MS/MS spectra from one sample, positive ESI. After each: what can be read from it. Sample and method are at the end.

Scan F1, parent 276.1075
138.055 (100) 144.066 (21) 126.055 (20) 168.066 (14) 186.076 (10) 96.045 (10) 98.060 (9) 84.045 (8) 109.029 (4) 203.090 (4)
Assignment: Composition C11H18NO7+; not identified further. Likely class: Organooxygen compounds. Estimated probability 1.00. Retention time: 15.8 min.
Peaks: 84.045 C4H6NO+ | 96.045 C5H6NO+ | 98.060 C5H8NO+ | 109.029 C6H5O2+ | 126.055 C6H8NO2+ | 138.055 C7H8NO2+ | 144.066 C6H10NO3+ | 168.066 C8H10NO3+ | 186.076 C8H12NO4+

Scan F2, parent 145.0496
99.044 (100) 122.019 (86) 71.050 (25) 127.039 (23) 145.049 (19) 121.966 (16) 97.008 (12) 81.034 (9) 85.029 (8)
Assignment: Composition C6H9O4+; not identified further. Estimated probability 1.00. Retention time: 15.6 min.
Peaks: 71.050 C4H7O+ | 81.034 C5H5O+ | 85.029 C4H5O2+ | 99.044 C5H7O2+ | 127.039 C6H7O3+ | 145.049 C6H9O4+ precursor

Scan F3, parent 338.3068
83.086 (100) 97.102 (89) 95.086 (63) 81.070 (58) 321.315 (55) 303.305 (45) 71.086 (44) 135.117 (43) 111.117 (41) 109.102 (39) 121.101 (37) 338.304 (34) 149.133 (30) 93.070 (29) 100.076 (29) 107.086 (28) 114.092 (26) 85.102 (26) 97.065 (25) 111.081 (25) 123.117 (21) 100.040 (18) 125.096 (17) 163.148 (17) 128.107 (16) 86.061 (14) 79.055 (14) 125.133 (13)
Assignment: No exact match. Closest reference: FA 18:1 amide ([M+H]+ 282.2791), shifted by +56.0262 (+C3H4O). That gives C21H39NO2 ([M+H]+). Treat the relationship as a lead only. Retention time: 14.8 min.
Peaks: 71.086 C5H11+ | 79.055 C6H7+ | 81.070 C6H9+ | 83.086 C6H11+ | 85.102 C6H13+ | 86.061 C4H8NO+ | 93.070 C7H9+ | 95.086 C7H11+ | 97.065 C6H9O+ | 97.102 C7H13+ | 100.076 C5H10NO+ | 107.086 C8H11+ | 109.102 C8H13+ | 111.081 C7H11O+ | 111.117 C8H15+ | 114.092 C6H12NO+ | 121.101 C9H13+ | 123.117 C9H15+ | 125.096 C8H13O+ | 125.133 C9H17+ | 128.107 C7H14NO+ | 135.117 C10H15+ | 149.133 C11H17+ | 163.148 C12H19+ | 338.304 C21H40NO2+ precursor

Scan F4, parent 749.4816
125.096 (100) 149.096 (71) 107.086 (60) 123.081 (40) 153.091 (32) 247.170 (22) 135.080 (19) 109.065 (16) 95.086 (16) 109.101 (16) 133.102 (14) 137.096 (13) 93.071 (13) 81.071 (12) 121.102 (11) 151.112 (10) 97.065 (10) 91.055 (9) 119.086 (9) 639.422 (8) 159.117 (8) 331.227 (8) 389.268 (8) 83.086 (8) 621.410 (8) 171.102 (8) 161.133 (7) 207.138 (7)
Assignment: Composition C42H69O11+; not identified further. Estimated probability 0.96. Retention time: 13.3 min.
Peaks: 81.071 C6H9+ | 83.086 C6H11+ | 91.055 C7H7+ | 93.071 C7H9+ | 95.086 C7H11+ | 97.065 C6H9O+ | 107.086 C8H11+ | 109.065 C7H9O+ | 109.101 C8H13+ | 119.086 C9H11+ | 121.102 C9H13+ | 123.081 C8H11O+ | 125.096 C8H13O+ | 133.102 C10H13+ | 135.080 C9H11O+ | 137.096 C9H13O+ | 149.096 C10H13O+ | 151.112 C10H15O+ | 153.091 C9H13O2+ | 159.117 C12H15+ | 161.133 C12H17+ | 171.102 C9H15O3+ | 207.138 C13H19O2+ | 247.170 C16H23O2+ | 331.227 C21H31O3+

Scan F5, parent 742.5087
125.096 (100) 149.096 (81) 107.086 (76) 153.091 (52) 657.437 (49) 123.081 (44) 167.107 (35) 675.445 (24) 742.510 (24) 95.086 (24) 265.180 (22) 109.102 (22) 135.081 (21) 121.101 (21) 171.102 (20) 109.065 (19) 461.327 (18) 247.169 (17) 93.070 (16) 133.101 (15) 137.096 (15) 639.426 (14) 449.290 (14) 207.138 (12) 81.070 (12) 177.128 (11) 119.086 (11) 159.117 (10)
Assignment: [M+NH4]+ of C40H68O11: Nigericin, COC1CC(CC2CCC(C)C(C(C)C(=O)O)O2)OC2(OC(C)(C3CCC(C)(C4OC(C5OC(O)(CO)C(C)CC5C)CC4C)O3)CC2C)C1C, or an isomer much like it. Estimated probability 0.93. Retention time: 15.3 min.
Peaks: 81.070 C6H9+ | 93.070 C7H9+ | 95.086 C7H11+ | 107.086 C8H11+ | 109.065 C7H9O+ | 109.102 C8H13+ | 119.086 C9H11+ | 121.101 C9H13+ | 123.081 C8H11O+ | 125.096 C8H13O+ | 133.101 C10H13+ | 135.081 C9H11O+ | 137.096 C9H13O+ | 149.096 C10H13O+ | 153.091 C9H13O2+ | 159.117 C12H15+ | 167.107 C10H15O2+ | 171.102 C9H15O3+ | 177.128 C12H17O+ | 207.138 C13H19O2+ | 247.169 C16H23O2+ | 265.180 C16H25O3+ | 449.290 C26H41O6+ | 461.327 C28H45O5+ | 639.426 C39H59O7+ | 657.437 C39H61O8+ | 742.510 C40H72NO11+ precursor
Ranked candidates for C40H68O11 [M+NH4]+: Nigericin, COC1CC(CC2CCC(C)C(C(C)C(=O)O)O2)OC2(OC(C)(C3CCC(C)(C4OC(C5OC(O)(CO)C(C)CC5C)CC4C)O3)CC2C)C1C 40% | Abierixin, COC1CC(CC(O)CCC(C)C=C(C)C(=O)O)OC2(OC(C)(C3CCC(C)(C4OC(C5OC(O)(CO)C(C)CC5C)CC4C)O3)CC2C)C1C 12% | CC1CC(C)C(O)(CO)OC1C1CC(C)C(C2(C)CCC(C3(C)CC(C)C4(OC(CC5CCC(C)C(C(C)C(=O)O)O5)CC(CO)C4C)O3)O2)O1 4% | not listed 44%

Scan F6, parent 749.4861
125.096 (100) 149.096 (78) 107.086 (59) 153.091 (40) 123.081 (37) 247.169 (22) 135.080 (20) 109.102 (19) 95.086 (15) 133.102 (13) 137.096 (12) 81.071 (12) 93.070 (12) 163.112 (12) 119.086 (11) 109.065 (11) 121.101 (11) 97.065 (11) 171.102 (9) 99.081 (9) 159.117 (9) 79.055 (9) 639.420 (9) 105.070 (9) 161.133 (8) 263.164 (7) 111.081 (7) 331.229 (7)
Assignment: Composition C42H69O11+; not identified further. Estimated probability 0.96. Retention time: 13.2 min.
Peaks: 79.055 C6H7+ | 81.071 C6H9+ | 93.070 C7H9+ | 95.086 C7H11+ | 97.065 C6H9O+ | 99.081 C6H11O+ | 105.070 C8H9+ | 107.086 C8H11+ | 109.065 C7H9O+ | 109.102 C8H13+ | 111.081 C7H11O+ | 119.086 C9H11+ | 121.101 C9H13+ | 123.081 C8H11O+ | 125.096 C8H13O+ | 133.102 C10H13+ | 135.080 C9H11O+ | 137.096 C9H13O+ | 149.096 C10H13O+ | 153.091 C9H13O2+ | 159.117 C12H15+ | 161.133 C12H17+ | 163.112 C11H15O+ | 171.102 C9H15O3+ | 263.164 C16H23O3+

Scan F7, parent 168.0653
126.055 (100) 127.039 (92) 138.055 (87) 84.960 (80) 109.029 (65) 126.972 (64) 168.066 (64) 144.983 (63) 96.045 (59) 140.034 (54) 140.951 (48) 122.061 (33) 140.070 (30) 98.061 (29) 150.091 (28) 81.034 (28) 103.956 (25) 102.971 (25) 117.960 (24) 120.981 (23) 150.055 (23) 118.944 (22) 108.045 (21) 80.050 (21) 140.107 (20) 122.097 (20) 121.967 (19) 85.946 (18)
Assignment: Composition C8H10NO3+; not identified further. Estimated probability 1.00. Retention time: 15.9 min.
Peaks: 80.050 C5H6N+ | 81.034 C5H5O+ | 96.045 C5H6NO+ | 98.061 C5H8NO+ | 108.045 C6H6NO+ | 109.029 C6H5O2+ | 122.061 C7H8NO+ | 126.055 C6H8NO2+ | 127.039 C6H7O3+ | 138.055 C7H8NO2+ | 140.034 C6H6NO3+ | 140.070 C7H10NO2+ | 150.055 C8H8NO2+ | 168.066 C8H10NO3+ precursor

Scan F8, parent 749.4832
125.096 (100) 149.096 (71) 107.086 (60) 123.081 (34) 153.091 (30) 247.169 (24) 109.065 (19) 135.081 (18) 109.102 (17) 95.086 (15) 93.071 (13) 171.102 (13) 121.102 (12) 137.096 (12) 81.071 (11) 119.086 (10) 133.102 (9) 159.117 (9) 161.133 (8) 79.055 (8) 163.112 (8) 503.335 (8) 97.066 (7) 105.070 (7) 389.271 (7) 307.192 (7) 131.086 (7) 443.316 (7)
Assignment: Composition C42H69O11+; not identified further. Estimated probability 0.96. Retention time: 13.4 min.
Peaks: 79.055 C6H7+ | 81.071 C6H9+ | 93.071 C7H9+ | 95.086 C7H11+ | 97.066 C6H9O+ | 105.070 C8H9+ | 107.086 C8H11+ | 109.065 C7H9O+ | 109.102 C8H13+ | 119.086 C9H11+ | 121.102 C9H13+ | 123.081 C8H11O+ | 125.096 C8H13O+ | 131.086 C10H11+ | 133.102 C10H13+ | 135.081 C9H11O+ | 137.096 C9H13O+ | 149.096 C10H13O+ | 153.091 C9H13O2+ | 159.117 C12H15+ | 161.133 C12H17+ | 163.112 C11H15O+ | 171.102 C9H15O3+ | 247.169 C16H23O2+ | 307.192 C18H27O4+ | 443.316 C28H43O4+

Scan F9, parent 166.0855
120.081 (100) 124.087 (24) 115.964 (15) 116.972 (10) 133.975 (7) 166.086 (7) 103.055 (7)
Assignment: Composition C9H12NO2+; not identified further. Estimated probability 1.00. Retention time: 12.7 min.
Peaks: 103.055 C8H7+ | 120.081 C8H10N+ | 166.086 C9H12NO2+ precursor
Ranked candidates for C9H11NO2 [M+H]+: Phenylalanine, NC(Cc1ccccc1)C(=O)O 14% | 3-(hydroxymethyl)-6,7-dihydro-5H-indolizin-8-one, O=C1CCCn2c(CO)ccc21 3% | not listed 83%

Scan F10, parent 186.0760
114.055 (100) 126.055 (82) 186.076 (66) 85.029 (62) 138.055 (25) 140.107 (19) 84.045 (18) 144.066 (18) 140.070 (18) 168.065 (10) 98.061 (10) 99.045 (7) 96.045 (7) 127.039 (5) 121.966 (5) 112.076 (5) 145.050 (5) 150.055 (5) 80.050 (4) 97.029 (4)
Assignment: Composition C8H12NO4+; not identified further. Estimated probability 1.00. Retention time: 12.9 min.
Peaks: 80.050 C5H6N+ | 84.045 C4H6NO+ | 85.029 C4H5O2+ | 96.045 C5H6NO+ | 97.029 C5H5O2+ | 98.061 C5H8NO+ | 99.045 C5H7O2+ | 112.076 C6H10NO+ | 114.055 C5H8NO2+ | 126.055 C6H8NO2+ | 127.039 C6H7O3+ | 138.055 C7H8NO2+ | 140.070 C7H10NO2+ | 144.066 C6H10NO3+ | 145.050 C6H9O4+ | 150.055 C8H8NO2+ | 168.065 C8H10NO3+ | 186.076 C8H12NO4+ precursor

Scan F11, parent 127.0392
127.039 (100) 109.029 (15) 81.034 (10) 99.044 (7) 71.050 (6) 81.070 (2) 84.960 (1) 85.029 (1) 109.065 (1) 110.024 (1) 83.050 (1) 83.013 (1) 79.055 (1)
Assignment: Composition C6H7O3+; not identified further. Estimated probability 1.00. Retention time: 15.6 min.
Peaks: 71.050 C4H7O+ | 81.034 C5H5O+ | 83.013 C4H3O2+ | 83.050 C5H7O+ | 85.029 C4H5O2+ | 99.044 C5H7O2+ | 109.029 C6H5O2+ | 127.039 C6H7O3+ precursor

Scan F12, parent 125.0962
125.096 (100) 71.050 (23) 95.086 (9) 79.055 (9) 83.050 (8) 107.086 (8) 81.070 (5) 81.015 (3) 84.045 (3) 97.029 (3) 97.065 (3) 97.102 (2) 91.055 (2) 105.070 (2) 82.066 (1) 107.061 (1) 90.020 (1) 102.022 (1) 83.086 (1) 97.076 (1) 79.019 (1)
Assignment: Composition C8H13O+; not identified further. Estimated probability 1.00. Retention time: 15.6 min.
Peaks: 71.050 C4H7O+ | 79.055 C6H7+ | 81.070 C6H9+ | 83.050 C5H7O+ | 83.086 C6H11+ | 91.055 C7H7+ | 95.086 C7H11+ | 97.065 C6H9O+ | 97.102 C7H13+ | 107.086 C8H11+ | 125.096 C8H13O+ precursor

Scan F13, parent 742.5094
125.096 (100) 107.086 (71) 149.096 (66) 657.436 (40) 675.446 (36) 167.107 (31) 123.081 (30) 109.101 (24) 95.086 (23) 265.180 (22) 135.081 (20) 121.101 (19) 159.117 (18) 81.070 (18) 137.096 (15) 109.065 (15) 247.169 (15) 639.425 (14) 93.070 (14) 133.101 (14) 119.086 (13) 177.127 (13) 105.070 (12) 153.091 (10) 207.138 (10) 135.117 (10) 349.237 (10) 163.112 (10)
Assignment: [M+NH4]+ of C40H68O11: Nigericin, COC1CC(CC2CCC(C)C(C(C)C(=O)O)O2)OC2(OC(C)(C3CCC(C)(C4OC(C5OC(O)(CO)C(C)CC5C)CC4C)O3)CC2C)C1C, or an isomer much like it. Estimated probability 0.92. Retention time: 13.7 min.
Peaks: 81.070 C6H9+ | 93.070 C7H9+ | 95.086 C7H11+ | 105.070 C8H9+ | 107.086 C8H11+ | 109.065 C7H9O+ | 109.101 C8H13+ | 119.086 C9H11+ | 121.101 C9H13+ | 123.081 C8H11O+ | 125.096 C8H13O+ | 133.101 C10H13+ | 135.081 C9H11O+ | 135.117 C10H15+ | 137.096 C9H13O+ | 149.096 C10H13O+ | 153.091 C9H13O2+ | 159.117 C12H15+ | 163.112 C11H15O+ | 167.107 C10H15O2+ | 177.127 C12H17O+ | 207.138 C13H19O2+ | 247.169 C16H23O2+ | 265.180 C16H25O3+ | 349.237 C21H33O4+ | 639.425 C39H59O7+ | 657.436 C39H61O8+ | 675.446 C39H63O9+
Ranked candidates for C40H68O11 [M+NH4]+: Nigericin, COC1CC(CC2CCC(C)C(C(C)C(=O)O)O2)OC2(OC(C)(C3CCC(C)(C4OC(C5OC(O)(CO)C(C)CC5C)CC4C)O3)CC2C)C1C 26% | Abierixin, COC1CC(CC(O)CCC(C)C=C(C)C(=O)O)OC2(OC(C)(C3CCC(C)(C4OC(C5OC(O)(CO)C(C)CC5C)CC4C)O3)CC2C)C1C 12% | CC1CC(C)C(O)(CO)OC1C1CC(C)C(C2(C)CCC(C3(C)CC(C)C4(OC(CC5CCC(C)C(C(C)C(=O)O)O5)CC(CO)C4C)O3)O2)O1 4% | not listed 58%

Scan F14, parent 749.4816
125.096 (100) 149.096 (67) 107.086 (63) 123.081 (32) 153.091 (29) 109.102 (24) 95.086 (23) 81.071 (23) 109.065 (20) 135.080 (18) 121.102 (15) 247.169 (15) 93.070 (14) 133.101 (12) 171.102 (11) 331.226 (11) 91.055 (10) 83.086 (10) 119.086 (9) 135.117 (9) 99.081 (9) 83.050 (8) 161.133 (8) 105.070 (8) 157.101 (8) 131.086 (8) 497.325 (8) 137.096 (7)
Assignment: Composition C42H69O11+; not identified further. Estimated probability 0.96. Retention time: 13.4 min.
Peaks: 81.071 C6H9+ | 83.050 C5H7O+ | 83.086 C6H11+ | 91.055 C7H7+ | 93.070 C7H9+ | 95.086 C7H11+ | 99.081 C6H11O+ | 105.070 C8H9+ | 107.086 C8H11+ | 109.065 C7H9O+ | 109.102 C8H13+ | 119.086 C9H11+ | 121.102 C9H13+ | 123.081 C8H11O+ | 125.096 C8H13O+ | 131.086 C10H11+ | 133.101 C10H13+ | 135.080 C9H11O+ | 135.117 C10H15+ | 137.096 C9H13O+ | 149.096 C10H13O+ | 153.091 C9H13O2+ | 157.101 C12H13+ | 161.133 C12H17+ | 171.102 C9H15O3+ | 247.169 C16H23O2+

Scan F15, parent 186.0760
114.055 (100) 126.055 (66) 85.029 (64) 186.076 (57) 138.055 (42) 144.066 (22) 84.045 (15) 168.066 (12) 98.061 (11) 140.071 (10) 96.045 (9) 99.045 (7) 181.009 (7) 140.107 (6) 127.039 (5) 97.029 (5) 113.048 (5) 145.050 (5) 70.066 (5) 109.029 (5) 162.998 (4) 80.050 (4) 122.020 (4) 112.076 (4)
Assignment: Composition C8H12NO4+; not identified further. Estimated probability 1.00. Retention time: 15.6 min.
Peaks: 70.066 C4H8N+ | 80.050 C5H6N+ | 84.045 C4H6NO+ | 85.029 C4H5O2+ | 96.045 C5H6NO+ | 97.029 C5H5O2+ | 98.061 C5H8NO+ | 99.045 C5H7O2+ | 109.029 C6H5O2+ | 112.076 C6H10NO+ | 114.055 C5H8NO2+ | 126.055 C6H8NO2+ | 127.039 C6H7O3+ | 138.055 C7H8NO2+ | 140.071 C7H10NO2+ | 144.066 C6H10NO3+ | 145.050 C6H9O4+ | 168.066 C8H10NO3+ | 186.076 C8H12NO4+ precursor

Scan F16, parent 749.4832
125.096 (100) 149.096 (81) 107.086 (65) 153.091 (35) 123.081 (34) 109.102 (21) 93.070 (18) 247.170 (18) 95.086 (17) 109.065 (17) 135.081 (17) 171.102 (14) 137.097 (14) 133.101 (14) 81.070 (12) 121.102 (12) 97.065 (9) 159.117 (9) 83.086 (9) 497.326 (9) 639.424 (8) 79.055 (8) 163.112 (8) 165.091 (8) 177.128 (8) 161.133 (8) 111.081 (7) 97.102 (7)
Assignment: Composition C42H69O11+; not identified further. Estimated probability 0.96. Retention time: 13.3 min.
Peaks: 79.055 C6H7+ | 81.070 C6H9+ | 83.086 C6H11+ | 93.070 C7H9+ | 95.086 C7H11+ | 97.065 C6H9O+ | 97.102 C7H13+ | 107.086 C8H11+ | 109.065 C7H9O+ | 109.102 C8H13+ | 111.081 C7H11O+ | 121.102 C9H13+ | 123.081 C8H11O+ | 125.096 C8H13O+ | 133.101 C10H13+ | 135.081 C9H11O+ | 137.097 C9H13O+ | 149.096 C10H13O+ | 153.091 C9H13O2+ | 159.117 C12H15+ | 161.133 C12H17+ | 163.112 C11H15O+ | 165.091 C10H13O2+ | 171.102 C9H15O3+ | 177.128 C12H17O+ | 247.170 C16H23O2+ | 497.326 C31H45O5+

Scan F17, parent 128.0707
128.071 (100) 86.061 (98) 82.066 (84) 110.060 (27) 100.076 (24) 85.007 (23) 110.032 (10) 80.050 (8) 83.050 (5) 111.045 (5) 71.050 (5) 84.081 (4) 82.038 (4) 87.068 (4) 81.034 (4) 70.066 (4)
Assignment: Composition C6H10NO2+; not identified further. Estimated probability 0.99. Retention time: 15.7 min.
Peaks: 70.066 C4H8N+ | 71.050 C4H7O+ | 80.050 C5H6N+ | 81.034 C5H5O+ | 82.066 C5H8N+ | 83.050 C5H7O+ | 84.081 C5H10N+ | 86.061 C4H8NO+ | 100.076 C5H10NO+ | 110.060 C6H8NO+ | 111.045 C6H7O2+ | 128.071 C6H10NO2+ precursor

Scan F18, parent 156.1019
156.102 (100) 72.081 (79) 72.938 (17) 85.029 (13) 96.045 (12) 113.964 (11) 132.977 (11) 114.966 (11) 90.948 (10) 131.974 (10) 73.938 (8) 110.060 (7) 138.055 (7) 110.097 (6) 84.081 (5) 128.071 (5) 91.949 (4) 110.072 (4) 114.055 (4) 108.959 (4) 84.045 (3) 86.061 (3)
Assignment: Composition C8H14NO2+; not identified further. Estimated probability 0.98. Retention time: 15.7 min.
Peaks: 72.081 C4H10N+ | 84.045 C4H6NO+ | 84.081 C5H10N+ | 85.029 C4H5O2+ | 86.061 C4H8NO+ | 96.045 C5H6NO+ | 110.060 C6H8NO+ | 110.097 C7H12N+ | 114.055 C5H8NO2+ | 128.071 C6H10NO2+ | 156.102 C8H14NO2+ precursor

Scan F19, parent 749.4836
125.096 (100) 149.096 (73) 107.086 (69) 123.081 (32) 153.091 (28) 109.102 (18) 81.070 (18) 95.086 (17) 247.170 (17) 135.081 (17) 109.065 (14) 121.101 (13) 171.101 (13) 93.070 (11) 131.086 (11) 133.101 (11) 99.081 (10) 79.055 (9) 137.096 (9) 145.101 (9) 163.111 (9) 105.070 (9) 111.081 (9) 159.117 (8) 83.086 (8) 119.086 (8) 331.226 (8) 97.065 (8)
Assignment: Composition C42H69O11+; not identified further. Estimated probability 0.96. Retention time: 13.2 min.
Peaks: 79.055 C6H7+ | 81.070 C6H9+ | 83.086 C6H11+ | 93.070 C7H9+ | 95.086 C7H11+ | 97.065 C6H9O+ | 99.081 C6H11O+ | 105.070 C8H9+ | 107.086 C8H11+ | 109.065 C7H9O+ | 109.102 C8H13+ | 111.081 C7H11O+ | 119.086 C9H11+ | 121.101 C9H13+ | 123.081 C8H11O+ | 125.096 C8H13O+ | 131.086 C10H11+ | 133.101 C10H13+ | 135.081 C9H11O+ | 137.096 C9H13O+ | 145.101 C11H13+ | 149.096 C10H13O+ | 153.091 C9H13O2+ | 159.117 C12H15+ | 163.111 C11H15O+ | 171.101 C9H15O3+ | 247.170 C16H23O2+

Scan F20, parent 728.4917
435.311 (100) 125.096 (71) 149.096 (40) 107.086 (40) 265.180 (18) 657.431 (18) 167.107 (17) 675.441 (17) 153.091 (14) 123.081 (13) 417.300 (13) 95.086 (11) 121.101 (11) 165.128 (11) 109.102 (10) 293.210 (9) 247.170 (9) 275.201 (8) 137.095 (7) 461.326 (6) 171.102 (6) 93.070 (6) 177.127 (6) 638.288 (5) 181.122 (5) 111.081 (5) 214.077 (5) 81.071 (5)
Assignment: Likely formula C39H66O11 ([M+NH4]+, ion C39H70NO11+). Estimated probability 0.97. Retention time: 15.4 min.
Peaks: 81.071 C6H9+ | 93.070 C7H9+ | 95.086 C7H11+ | 107.086 C8H11+ | 109.102 C8H13+ | 111.081 C7H11O+ | 121.101 C9H13+ | 123.081 C8H11O+ | 125.096 C8H13O+ | 137.095 C9H13O+ | 149.096 C10H13O+ | 153.091 C9H13O2+ | 165.128 C11H17O+ | 167.107 C10H15O2+ | 171.102 C9H15O3+ | 181.122 C11H17O2+ | 247.170 C16H23O2+ | 265.180 C16H25O3+ | 275.201 C18H27O2+ | 417.300 C26H41O4+ | 435.311 C26H43O5+ | 461.326 C28H45O5+
Ranked candidates for C39H66O11 [M+NH4]+: O-Demethylabierixin, CC(=CC(C)C(=O)O)CCC(O)CC1CC(O)C(C)C2(O1)OC(C)(C1CCC(C)(C3OC(C4OC(O)(CO)C(C)CC4C)CC3C)O1)CC2C 7% | CC1CC(C)C(O)(CO)OC1C1CC(C)C(C2(C)CCC(C3(C)CC(C)C4(OC(CC5CCC(C)C(C(C)C(=O)O)O5)CC(O)C4C)O3)O2)O1 (in silico) 4% | C=CCOC(=O)C(C)C(OC)C(C)C1OC2(CCC(C)(C3CCC(CC)(C4OC(C5OC(O)(CO)C(C)CC5C)CC4C)O3)O2)CC(O)C1C 3% | not listed 86%

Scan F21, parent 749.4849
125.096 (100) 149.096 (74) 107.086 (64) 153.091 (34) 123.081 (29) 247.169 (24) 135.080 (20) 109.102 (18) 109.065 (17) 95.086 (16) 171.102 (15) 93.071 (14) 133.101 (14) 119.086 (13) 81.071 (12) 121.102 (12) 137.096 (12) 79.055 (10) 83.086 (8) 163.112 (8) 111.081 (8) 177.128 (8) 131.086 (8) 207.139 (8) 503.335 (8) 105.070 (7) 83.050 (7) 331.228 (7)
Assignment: Composition C42H69O11+; not identified further. Estimated probability 0.96. Retention time: 13.2 min.
Peaks: 79.055 C6H7+ | 81.071 C6H9+ | 83.050 C5H7O+ | 83.086 C6H11+ | 93.071 C7H9+ | 95.086 C7H11+ | 105.070 C8H9+ | 107.086 C8H11+ | 109.065 C7H9O+ | 109.102 C8H13+ | 111.081 C7H11O+ | 119.086 C9H11+ | 121.102 C9H13+ | 123.081 C8H11O+ | 125.096 C8H13O+ | 131.086 C10H11+ | 133.101 C10H13+ | 135.080 C9H11O+ | 137.096 C9H13O+ | 149.096 C10H13O+ | 153.091 C9H13O2+ | 163.112 C11H15O+ | 171.102 C9H15O3+ | 177.128 C12H17O+ | 207.139 C13H19O2+ | 247.169 C16H23O2+ | 331.228 C21H31O3+

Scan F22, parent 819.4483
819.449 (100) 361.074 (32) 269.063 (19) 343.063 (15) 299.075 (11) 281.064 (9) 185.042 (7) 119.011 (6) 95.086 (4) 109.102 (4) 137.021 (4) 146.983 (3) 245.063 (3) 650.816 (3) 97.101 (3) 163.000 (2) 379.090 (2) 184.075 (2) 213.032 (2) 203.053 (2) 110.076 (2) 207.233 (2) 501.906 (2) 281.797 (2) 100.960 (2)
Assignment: Likely formula C42H68O14 ([M+Na]+, ion C42H68NaO14+). Estimated probability 0.97. Retention time: 13.2 min.
Peaks: 95.086 C7H11+ | 97.101 C7H13+ | 109.102 C8H13+ | 119.011 C5H4NaO2+ | 137.021 C5H6NaO3+ | 163.000 C6H4NaO4+ | 185.042 C6H10NaO5+ | 203.053 C6H12NaO6+ | 245.063 C8H14NaO7+ | 269.063 C10H14NaO7+ | 281.064 C11H14NaO7+ | 299.075 C11H16NaO8+ | 361.074 C12H18NaO11+ | 819.449 C42H68NaO14+ precursor
Ranked candidates for C42H68O14 [M+Na]+: Soyasaponin III, CC1(C)CC(O)C2(C)CCC3(C)C(=CCC4C5(C)CCC(OC6OC(C(=O)O)C(O)C(O)C6OC6OC(CO)C(O)C(O)C6O)C(C)(CO)C5CCC43C)C2C1 47% | CC1(C)CCC2(CO)C(O)CC3(C)C(=CCC4C5(C)CCC(OC6OC(C(=O)O)C(O)C(O)C6OC6OC(CO)C(O)C(O)C6O)C(C)(C)C5CCC43C)C2C1 5% | CC1(C)CCC2(C(=O)O)CCC3(C)C(CCC4C5(C)CCCC(C)(OC6OC(C(=O)O)C(O)C(O)C6OC6OC(CO)C(O)C(O)C6O)C5CCC43C)C2(C)C1 4% | not listed 44%

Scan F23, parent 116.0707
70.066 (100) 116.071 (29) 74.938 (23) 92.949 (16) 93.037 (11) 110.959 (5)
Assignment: Likely formula C5H9NO2 ([M+H]+, ion C5H10NO2+). Estimated probability 0.94. Retention time: 15.7 min.
Peaks: 70.066 C4H8N+ | 116.071 C5H10NO2+ precursor
Ranked candidates for C5H9NO2 [M+H]+: Proline, O=C(O)C1CCCN1 40% | not listed 60%

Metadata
Sample origin: Streptomyces clavuligerus
Sample metadata: strain: ATCC 27064
Title: Streptomyces clavuligerus Lab
Accession: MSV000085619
